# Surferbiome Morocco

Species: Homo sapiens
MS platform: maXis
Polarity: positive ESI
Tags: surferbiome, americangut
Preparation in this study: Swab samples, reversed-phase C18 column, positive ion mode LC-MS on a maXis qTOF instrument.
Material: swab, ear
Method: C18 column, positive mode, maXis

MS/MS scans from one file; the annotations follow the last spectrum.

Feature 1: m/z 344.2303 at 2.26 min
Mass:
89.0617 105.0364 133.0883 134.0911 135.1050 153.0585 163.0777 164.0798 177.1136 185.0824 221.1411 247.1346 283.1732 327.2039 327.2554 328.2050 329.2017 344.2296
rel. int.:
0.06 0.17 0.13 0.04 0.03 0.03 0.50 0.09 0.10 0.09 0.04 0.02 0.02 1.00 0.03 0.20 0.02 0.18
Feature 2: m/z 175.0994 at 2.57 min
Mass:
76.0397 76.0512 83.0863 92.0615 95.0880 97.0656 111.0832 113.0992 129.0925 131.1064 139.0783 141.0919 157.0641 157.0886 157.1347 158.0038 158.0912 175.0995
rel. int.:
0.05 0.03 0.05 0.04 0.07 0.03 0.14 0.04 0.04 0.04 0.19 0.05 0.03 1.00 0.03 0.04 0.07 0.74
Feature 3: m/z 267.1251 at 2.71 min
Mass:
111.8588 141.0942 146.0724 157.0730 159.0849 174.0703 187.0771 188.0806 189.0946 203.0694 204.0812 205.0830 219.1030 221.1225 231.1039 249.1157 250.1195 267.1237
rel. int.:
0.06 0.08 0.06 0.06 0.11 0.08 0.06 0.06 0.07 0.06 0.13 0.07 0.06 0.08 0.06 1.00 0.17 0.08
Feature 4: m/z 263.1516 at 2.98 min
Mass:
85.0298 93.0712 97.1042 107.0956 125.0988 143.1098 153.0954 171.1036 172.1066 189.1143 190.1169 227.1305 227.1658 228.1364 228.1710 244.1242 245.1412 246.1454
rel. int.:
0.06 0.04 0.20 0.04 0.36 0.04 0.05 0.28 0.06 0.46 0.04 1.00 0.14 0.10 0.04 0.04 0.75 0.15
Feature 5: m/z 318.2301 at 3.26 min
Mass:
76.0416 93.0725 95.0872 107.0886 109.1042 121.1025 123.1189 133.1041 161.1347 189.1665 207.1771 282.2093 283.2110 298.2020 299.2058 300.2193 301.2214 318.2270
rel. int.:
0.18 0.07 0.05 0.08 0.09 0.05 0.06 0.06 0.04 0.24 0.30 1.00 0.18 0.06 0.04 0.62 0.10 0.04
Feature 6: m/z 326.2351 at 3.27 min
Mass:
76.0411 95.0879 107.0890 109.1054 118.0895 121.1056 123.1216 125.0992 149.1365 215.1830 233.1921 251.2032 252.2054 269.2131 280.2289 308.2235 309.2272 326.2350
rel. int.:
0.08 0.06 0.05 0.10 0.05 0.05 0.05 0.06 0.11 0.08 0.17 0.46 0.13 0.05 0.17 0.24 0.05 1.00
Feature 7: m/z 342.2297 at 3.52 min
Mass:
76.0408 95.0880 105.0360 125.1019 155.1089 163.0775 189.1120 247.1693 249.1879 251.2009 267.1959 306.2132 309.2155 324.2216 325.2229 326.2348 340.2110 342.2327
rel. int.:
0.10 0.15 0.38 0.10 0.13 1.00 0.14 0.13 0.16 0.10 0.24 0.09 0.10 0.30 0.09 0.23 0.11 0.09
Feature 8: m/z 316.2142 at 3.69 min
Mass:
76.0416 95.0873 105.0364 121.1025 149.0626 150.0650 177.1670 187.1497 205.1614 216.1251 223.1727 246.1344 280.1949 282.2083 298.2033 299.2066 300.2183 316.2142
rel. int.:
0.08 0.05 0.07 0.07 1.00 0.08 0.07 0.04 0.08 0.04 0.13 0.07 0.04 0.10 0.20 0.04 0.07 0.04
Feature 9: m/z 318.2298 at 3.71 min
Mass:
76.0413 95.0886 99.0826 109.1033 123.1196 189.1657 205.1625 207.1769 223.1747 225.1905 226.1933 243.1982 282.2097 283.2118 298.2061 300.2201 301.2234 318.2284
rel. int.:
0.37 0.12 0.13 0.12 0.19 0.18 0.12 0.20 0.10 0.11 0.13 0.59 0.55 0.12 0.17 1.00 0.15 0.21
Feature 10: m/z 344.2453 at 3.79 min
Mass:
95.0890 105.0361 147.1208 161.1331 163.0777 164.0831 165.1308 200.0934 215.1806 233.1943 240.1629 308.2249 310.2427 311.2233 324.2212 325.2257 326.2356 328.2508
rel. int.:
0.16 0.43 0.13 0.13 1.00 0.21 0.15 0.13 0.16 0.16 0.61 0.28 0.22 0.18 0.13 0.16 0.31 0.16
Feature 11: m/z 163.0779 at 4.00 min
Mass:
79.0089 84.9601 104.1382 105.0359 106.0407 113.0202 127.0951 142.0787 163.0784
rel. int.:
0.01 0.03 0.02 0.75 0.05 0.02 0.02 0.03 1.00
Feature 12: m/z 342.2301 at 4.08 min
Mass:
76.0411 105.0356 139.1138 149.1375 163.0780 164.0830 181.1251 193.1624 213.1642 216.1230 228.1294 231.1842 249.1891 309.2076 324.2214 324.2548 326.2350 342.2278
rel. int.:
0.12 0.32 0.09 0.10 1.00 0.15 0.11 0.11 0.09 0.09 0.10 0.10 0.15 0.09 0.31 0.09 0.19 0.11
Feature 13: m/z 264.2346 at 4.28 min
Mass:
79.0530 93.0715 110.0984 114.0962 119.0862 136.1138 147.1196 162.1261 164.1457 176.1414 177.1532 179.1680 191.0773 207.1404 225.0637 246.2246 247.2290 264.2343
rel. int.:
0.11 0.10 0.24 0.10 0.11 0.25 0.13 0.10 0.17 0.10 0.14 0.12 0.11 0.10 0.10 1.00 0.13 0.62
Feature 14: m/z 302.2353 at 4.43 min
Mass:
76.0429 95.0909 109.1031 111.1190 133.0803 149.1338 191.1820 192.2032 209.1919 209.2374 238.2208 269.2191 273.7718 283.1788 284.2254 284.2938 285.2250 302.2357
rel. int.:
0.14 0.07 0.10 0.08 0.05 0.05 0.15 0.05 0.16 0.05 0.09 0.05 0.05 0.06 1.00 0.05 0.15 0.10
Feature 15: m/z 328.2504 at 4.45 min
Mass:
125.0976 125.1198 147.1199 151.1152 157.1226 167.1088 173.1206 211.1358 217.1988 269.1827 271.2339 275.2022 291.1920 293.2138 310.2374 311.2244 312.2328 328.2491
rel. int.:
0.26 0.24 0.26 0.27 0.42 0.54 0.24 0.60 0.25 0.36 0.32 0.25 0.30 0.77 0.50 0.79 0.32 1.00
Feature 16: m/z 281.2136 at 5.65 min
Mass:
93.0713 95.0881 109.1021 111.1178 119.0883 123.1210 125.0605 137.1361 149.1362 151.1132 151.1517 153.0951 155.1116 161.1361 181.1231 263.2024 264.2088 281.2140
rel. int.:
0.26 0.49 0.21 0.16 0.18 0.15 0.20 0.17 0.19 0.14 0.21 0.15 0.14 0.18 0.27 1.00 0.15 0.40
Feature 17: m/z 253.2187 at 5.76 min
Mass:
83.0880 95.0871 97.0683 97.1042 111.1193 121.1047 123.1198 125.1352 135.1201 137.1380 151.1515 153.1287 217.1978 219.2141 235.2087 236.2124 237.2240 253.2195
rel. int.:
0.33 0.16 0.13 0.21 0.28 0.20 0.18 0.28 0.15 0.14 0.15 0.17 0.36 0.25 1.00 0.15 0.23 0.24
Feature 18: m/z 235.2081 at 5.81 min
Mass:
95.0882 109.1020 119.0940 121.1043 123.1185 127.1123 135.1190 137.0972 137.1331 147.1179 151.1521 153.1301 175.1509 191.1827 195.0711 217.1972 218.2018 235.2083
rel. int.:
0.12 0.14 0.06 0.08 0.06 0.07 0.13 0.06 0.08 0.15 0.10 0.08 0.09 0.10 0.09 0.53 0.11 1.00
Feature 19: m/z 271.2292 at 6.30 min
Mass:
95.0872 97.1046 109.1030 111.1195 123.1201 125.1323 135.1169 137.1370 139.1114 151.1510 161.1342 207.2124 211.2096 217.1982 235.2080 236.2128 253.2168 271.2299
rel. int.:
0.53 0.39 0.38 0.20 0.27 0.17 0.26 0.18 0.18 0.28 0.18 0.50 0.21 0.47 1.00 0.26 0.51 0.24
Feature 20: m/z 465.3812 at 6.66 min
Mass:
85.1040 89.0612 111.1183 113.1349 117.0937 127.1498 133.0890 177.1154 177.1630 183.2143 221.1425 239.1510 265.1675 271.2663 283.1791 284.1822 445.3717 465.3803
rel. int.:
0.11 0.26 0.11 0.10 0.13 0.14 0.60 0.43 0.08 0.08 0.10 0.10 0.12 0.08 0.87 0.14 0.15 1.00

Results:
1 (344.2303): Best structure, with high confidence: heptaethylene glycol, OCCOCCOCCOCCOCCOCCOCCO (C14H30O8, [M+NH4]+). Class: Organooxygen compounds.
Peaks:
89.0617: C4H9O2+ (*CCOCCO)
133.0883: C6H13O3+ (*CCOCCOCCO)
163.0777: C10H11O2+
177.1136: C8H17O4+ (*CCOCCOCCOCCO)
185.0824: C9H13O4+
327.2039: C14H31O8+ (NH3 lost)
344.2296: precursor
Ranked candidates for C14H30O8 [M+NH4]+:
heptaethylene glycol, OCCOCCOCCOCCOCCOCCOCCO 91%
none of these 9%
2 (175.0994): Ion C8H15O4+, likely [M+H]+ of C8H14O4; structure open.
Peaks:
83.0863: C6H11+ (C2H4O4 lost)
95.0880: C7H11+ (CH4O4 lost)
129.0925: C7H13O2+ (CH2O2 lost)
139.0783: C8H11O2+ (2 H2O lost)
157.0886: C8H13O3+ (H2O lost)
175.0995: precursor
Ranked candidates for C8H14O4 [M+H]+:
Suberic acid, O=C(O)CCCCCCC(=O)O 15%
none of these 85%
3 (267.1251): The ion is C14H19O5+.
Peaks:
187.0771: C12H11O2+ (C2H8O3 lost)
189.0946: C12H13O2+ (C2H6O3 lost)
219.1030: C13H15O3+ (CH4O2 lost)
231.1039: C14H15O3+ (2 H2O lost)
249.1157: C14H17O4+ (H2O lost)
267.1237: precursor
4 (263.1516): Ion C12H23O6+, likely [M+H]+ of C12H22O6; structure open. Class: Hydroxy acids and derivatives.
Peaks:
85.0298: C4H5O2+
125.0988: C8H13O+
171.1036: C9H15O3+ (C3H8O3 lost)
189.1143: C9H17O4+ (C3H6O2 lost)
227.1305: C12H19O4+ (2 H2O lost)
245.1412: C12H21O5+ (H2O lost)
5 (318.2301): Ion C16H32NO5+, likely [M+H]+ of C16H31NO5; structure open. Class: Carboxylic acids and derivatives.
Peaks:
76.0416: C2H6NO2+
95.0872: C7H11+
121.1025: C9H13+
123.1189: C9H15+
189.1665: C14H21+
207.1771: C14H23O+
282.2093: C16H28NO3+ (2 H2O lost)
300.2193: C16H30NO4+ (H2O lost)
318.2270: precursor
6 (326.2351): The ion is C18H32NO4+. Class: Carboxylic acids and derivatives.
Peaks:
76.0411: C2H6NO2+
95.0879: C7H11+
215.1830: C16H23+
233.1921: C16H25O+ (C2H7NO3 lost)
251.2032: C16H27O2+ (C2H5NO2 lost)
269.2131: C16H29O3+ (C2H3NO lost)
280.2289: C17H30NO2+ (CH2O2 lost)
308.2235: C18H30NO3+ (H2O lost)
326.2350: precursor
7 (342.2297): Best ion formula, uncertain: C18H32NO5+.
Peaks:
76.0408: C2H6NO2+
95.0880: C7H11+
105.0360: C7H5O+
155.1089: C9H15O2+
163.0775: C10H11O2+
189.1120: C9H17O4+
247.1693: C16H23O2+ (C2H9NO3 lost)
249.1879: C16H25O2+ (C2H7NO3 lost)
251.2009: C16H27O2+ (C2H5NO3 lost)
267.1959: C16H27O3+ (C2H5NO2 lost)
324.2216: C18H30NO4+ (H2O lost)
342.2327: precursor
8 (316.2142): Best ion formula, uncertain: C16H30NO5+.
Peaks:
76.0416: C2H6NO2+
95.0873: C7H11+
121.1025: C9H13+
149.0626: C9H9O2+
177.1670: C13H21+
187.1497: C14H19+
205.1614: C14H21O+
216.1251: C10H18NO4+
223.1727: C14H23O2+ (C2H7NO3 lost)
246.1344: C11H20NO5+ (C5H10 lost)
280.1949: C16H26NO3+ (2 H2O lost)
298.2033: C16H28NO4+ (H2O lost)
316.2142: precursor
9 (318.2298): Best ion formula, uncertain: C16H32NO5+.
Peaks:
76.0413: C2H6NO2+
99.0826: C6H11O+
109.1033: C8H13+
123.1196: C9H15+
189.1657: C14H21+
205.1625: C14H21O+
207.1769: C14H23O+
243.1982: C14H27O3+ (C2H5NO2 lost)
282.2097: C16H28NO3+ (2 H2O lost)
300.2201: C16H30NO4+ (H2O lost)
318.2284: precursor
10 (344.2453): Best ion formula, uncertain: C18H34NO5+.
Peaks:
105.0361: C7H5O+
161.1331: C12H17+
163.0777: C10H11O2+
200.0934: C9H14NO4+
215.1806: C16H23+
233.1943: C16H25O+
240.1629: C13H22NO3+
308.2249: C18H30NO3+ (2 H2O lost)
326.2356: C18H32NO4+ (H2O lost)
11 (163.0779): The ion is C10H11O2+.
Peaks:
105.0359: C7H5O+ (C3H6O lost)
163.0784: precursor
Ranked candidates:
Allyl benzoate, C=CCOC(=O)c1ccccc1 as [M+H]+ 10%
Benzoylacetone, CC(=O)CC(=O)c1ccccc1 as [M+H]+ 10%
3-hydroxypropyl benzoate, O=C(OCCCO)c1ccccc1 as [M+H-H2O]+ 6%
none of these 74%
12 (342.2301): Best ion formula, uncertain: C18H32NO5+.
Peaks:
76.0411: C2H6NO2+
105.0356: C7H5O+
139.1138: C9H15O+
163.0780: C10H11O2+
181.1251: C11H17O2+
193.1624: C13H21O+
213.1642: C16H21+
216.1230: C10H18NO4+
249.1891: C16H25O2+ (C2H7NO3 lost)
324.2214: C18H30NO4+ (H2O lost)
13 (264.2346): The ion is C17H30NO+.
Peaks:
93.0715: C7H9+
110.0984: C7H12N+
119.0862: C9H11+
136.1138: C9H14N+
147.1196: C11H15+
164.1457: C11H18N+
246.2246: C17H28N+ (H2O lost)
264.2343: precursor
14 (302.2353): The ion is C16H32NO4+.
Peaks:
109.1031: C8H13+
111.1190: C8H15+
149.1338: C11H17+
191.1820: C14H23+
209.1919: C14H25O+ (C2H7NO3 lost)
238.2208: C15H28NO+ (CH2O2 + H2O lost)
284.2254: C16H30NO3+ (H2O lost)
302.2357: precursor
15 (328.2504): The ion is C18H34NO4+.
Peaks:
125.0976: C8H13O+
157.1226: C9H17O2+
167.1088: C10H15O2+
211.1358: C12H19O3+
217.1988: C16H25+
275.2022: C18H27O2+ (2 H2O + NH3 lost)
293.2138: C18H29O3+ (H2O + NH3 lost)
310.2374: C18H32NO3+ (H2O lost)
311.2244: C18H31O4+ (NH3 lost)
328.2491: precursor
Ranked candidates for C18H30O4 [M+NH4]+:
5-hydroxy-2-(1-hydroxydodecylidene)cyclohexane-1,3-dione, CCCCCCCCCCCC(O)=C1C(=O)CC(O)CC1=O 4%
none of these 96%
16 (281.2136): The ion is C17H29O3+.
Peaks:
93.0713: C7H9+
109.1021: C8H13+
111.1178: C8H15+
125.0605: C7H9O2+
151.1132: C10H15O+
181.1231: C11H17O2+
263.2024: C17H27O2+ (H2O lost)
281.2140: precursor
17 (253.2187): The ion is C16H29O2+.
Peaks:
83.0880: C6H11+
95.0871: C7H11+
111.1193: C8H15+
125.1352: C9H17+
153.1287: C10H17O+
217.1978: C16H25+ (2 H2O lost)
235.2087: C16H27O+ (H2O lost)
253.2195: precursor
18 (235.2081): Best ion formula, uncertain: C16H27O+.
Peaks:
109.1020: C8H13+
123.1185: C9H15+
127.1123: C8H15O+
135.1190: C10H15+
137.0972: C9H13O+ (C7H14 lost)
137.1331: C10H17+ (C6H10O lost)
147.1179: C11H15+ (C5H12O lost)
153.1301: C10H17O+ (C6H10 lost)
175.1509: C13H19+ (C3H8O lost)
191.1827: C14H23+ (C2H4O lost)
217.1972: C16H25+ (H2O lost)
235.2083: precursor
19 (271.2292): The ion is C16H31O3+.
Peaks:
95.0872: C7H11+
109.1030: C8H13+
125.1323: C9H17+
135.1169: C10H15+
139.1114: C9H15O+
151.1510: C11H19+
207.2124: C15H27+ (CH2O2 + H2O lost)
211.2096: C14H27O+ (C2H4O2 lost)
217.1982: C16H25+ (3 H2O lost)
235.2080: C16H27O+ (2 H2O lost)
253.2168: C16H29O2+ (H2O lost)
271.2299: precursor
20 (465.3812): Ion C25H53O7+, likely [M+H]+ of C25H52O7; structure open.
Peaks:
111.1183: C8H15+
113.1349: C8H17+
117.0937: C6H13O2+
127.1498: C9H19+
177.1154: C8H17O4+
221.1425: C10H21O5+
239.1510: C10H23O6+
265.1675: C12H25O6+
271.2663: C17H35O2+
283.1791: C12H27O7+
465.3803: precursor
Ranked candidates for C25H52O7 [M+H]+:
CCCCCCCCCCCCCOCCOCCOCCOCCOCCOCCO 34%
CC(C)CCCCCCCCCCOCCOCCOCCOCCOCCOCCO 13%
none of these 53%
